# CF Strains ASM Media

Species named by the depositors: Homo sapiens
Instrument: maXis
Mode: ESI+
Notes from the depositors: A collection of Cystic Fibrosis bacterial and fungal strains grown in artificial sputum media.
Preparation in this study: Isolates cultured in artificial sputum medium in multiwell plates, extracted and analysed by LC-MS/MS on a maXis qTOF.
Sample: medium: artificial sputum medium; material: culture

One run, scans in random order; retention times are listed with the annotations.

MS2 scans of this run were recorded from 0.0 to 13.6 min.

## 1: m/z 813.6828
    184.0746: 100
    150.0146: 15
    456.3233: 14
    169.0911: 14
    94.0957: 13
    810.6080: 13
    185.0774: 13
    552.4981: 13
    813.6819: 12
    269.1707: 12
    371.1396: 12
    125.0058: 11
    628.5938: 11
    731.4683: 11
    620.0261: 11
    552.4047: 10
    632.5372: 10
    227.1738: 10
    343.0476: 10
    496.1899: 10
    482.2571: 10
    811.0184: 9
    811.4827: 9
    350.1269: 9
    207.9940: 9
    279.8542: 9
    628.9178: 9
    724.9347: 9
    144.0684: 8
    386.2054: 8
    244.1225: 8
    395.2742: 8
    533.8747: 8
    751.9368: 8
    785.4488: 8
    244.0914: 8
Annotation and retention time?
Assigned ions: 632.5372 C36H75NO5P+, 456.3233 C25H47NO4P+, 227.1738 C12H23N2O2+. Fragments are those of a sphingomyelin. Mass fits SM 42:2;O2, C47H93N2O6P, as [M+H]+. Only the total of carbons and double bonds is known. RT 6.7 min.

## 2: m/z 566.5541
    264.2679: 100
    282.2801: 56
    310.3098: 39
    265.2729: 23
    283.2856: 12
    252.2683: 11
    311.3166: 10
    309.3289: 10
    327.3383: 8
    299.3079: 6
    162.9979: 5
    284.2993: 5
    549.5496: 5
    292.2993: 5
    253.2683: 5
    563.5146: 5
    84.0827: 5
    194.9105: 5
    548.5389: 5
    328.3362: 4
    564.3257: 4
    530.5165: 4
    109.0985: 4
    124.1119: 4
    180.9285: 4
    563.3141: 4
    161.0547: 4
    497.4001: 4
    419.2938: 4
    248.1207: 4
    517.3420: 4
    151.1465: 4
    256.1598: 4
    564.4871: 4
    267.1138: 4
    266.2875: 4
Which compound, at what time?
Assigned ions: 548.5389 C36H70NO2+, 310.3098 C20H40NO+, 292.2993 C20H38N+, 282.2801 C18H36NO+, 264.2679 C18H34N+, 252.2683 C17H34N+. ceramide; Cer 18:1;O2/18:0; C36H71NO3; [M+H]+. RT 11.0 min.

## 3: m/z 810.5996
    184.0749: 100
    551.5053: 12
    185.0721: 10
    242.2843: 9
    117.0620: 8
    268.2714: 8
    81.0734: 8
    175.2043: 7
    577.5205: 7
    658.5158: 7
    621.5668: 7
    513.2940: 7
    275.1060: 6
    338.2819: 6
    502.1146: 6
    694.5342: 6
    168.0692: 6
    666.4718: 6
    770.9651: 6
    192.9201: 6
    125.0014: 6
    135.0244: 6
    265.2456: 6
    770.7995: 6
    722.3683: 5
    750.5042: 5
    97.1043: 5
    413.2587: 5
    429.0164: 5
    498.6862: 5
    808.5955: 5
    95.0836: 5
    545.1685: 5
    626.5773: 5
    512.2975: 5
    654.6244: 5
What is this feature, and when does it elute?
Assigned ions: 551.5053 C35H67O4+, 242.2843 C16H36N+. Level 3: PC 38:4 | C46H84NO8P | [M+H]+. RT 7.5 min.

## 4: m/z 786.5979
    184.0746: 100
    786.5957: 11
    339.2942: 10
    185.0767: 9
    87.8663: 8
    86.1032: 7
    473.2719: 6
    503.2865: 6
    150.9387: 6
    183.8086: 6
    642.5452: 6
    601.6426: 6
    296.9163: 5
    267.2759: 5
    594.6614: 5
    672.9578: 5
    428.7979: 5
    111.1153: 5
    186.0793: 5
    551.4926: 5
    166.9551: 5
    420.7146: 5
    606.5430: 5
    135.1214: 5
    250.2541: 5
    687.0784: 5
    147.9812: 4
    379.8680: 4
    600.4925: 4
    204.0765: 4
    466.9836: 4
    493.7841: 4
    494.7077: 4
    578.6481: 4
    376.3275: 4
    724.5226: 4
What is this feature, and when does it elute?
Fragment formulas: 642.5452 C41H72NO4+, 606.5430 C38H72NO4+, 250.2541 C17H32N+. phosphatidylcholine; PC 36:2; C44H84NO8P; [M+H]+. RT 13.4 min.

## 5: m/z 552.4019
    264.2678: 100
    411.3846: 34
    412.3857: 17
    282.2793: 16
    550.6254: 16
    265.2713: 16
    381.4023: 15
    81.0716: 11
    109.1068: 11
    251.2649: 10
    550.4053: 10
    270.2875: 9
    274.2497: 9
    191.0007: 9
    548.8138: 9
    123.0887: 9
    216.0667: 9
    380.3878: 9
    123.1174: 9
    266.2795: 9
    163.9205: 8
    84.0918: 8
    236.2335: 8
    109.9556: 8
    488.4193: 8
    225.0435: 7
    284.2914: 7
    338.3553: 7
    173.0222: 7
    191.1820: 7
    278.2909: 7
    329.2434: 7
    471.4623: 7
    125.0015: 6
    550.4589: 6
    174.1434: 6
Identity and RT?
Fragments: 411.3846 C26H51O3+, 282.2793 C18H36NO+, 264.2678 C18H34N+. Level 3: LPE 23:0 | C28H58NO7P | [M+H]+. RT 9.3 min.
